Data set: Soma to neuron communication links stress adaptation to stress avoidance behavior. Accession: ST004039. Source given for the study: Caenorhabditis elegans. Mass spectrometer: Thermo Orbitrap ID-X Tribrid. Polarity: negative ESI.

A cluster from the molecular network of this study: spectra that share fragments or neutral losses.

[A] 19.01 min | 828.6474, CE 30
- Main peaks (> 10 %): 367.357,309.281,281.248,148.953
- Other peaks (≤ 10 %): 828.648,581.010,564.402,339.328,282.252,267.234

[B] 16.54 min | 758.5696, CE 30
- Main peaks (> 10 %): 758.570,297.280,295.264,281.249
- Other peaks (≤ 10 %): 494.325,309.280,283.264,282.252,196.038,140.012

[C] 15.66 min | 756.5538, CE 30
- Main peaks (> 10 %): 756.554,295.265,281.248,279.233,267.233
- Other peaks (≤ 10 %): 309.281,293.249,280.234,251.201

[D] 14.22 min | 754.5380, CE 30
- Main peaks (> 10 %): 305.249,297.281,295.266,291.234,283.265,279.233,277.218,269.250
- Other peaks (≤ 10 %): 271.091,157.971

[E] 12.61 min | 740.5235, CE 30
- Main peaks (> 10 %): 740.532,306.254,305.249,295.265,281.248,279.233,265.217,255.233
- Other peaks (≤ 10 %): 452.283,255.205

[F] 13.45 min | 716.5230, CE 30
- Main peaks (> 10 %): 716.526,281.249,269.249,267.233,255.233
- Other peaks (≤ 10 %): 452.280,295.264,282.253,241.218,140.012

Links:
B = F +C3H6 (42.047)
A = B +C5H10 (70.078)
B = C +H2 (2.016)
B = D +H4 (4.032)
E = F +C2 (24.001)

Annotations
B: Fragments are those of a phosphatidylethanolamine. Mass fits PE 18:1_19:0, C42H82NO8P, as [M-H]-.
F: Fragments: 281.249 C18H33O2-, 267.233 C17H31O2-, 255.233 C16H31O2-. Lipid: PE 16:0_18:1 (C39H76NO8P, [M-H]-).
A: Fragments: 367.357 C24H47O2-, 281.248 C18H33O2-, 267.234 C17H31O2-. Ion C47H91NO8P-, likely [M-H]- of C47H92NO8P; structure open.
C: Ion C42H79NO8P-, likely [M-H]- of C42H80NO8P; structure open.
D: Assigned ions: 305.249 C20H33O2-, 291.234 C19H31O2-, 283.265 C18H35O2-, 279.233 C18H31O2-, 277.218 C18H29O2-. Tentative composition C42H77NO8P-.
E: Ion C41H75NO8P-, likely [M-H]- of C41H76NO8P; structure open.
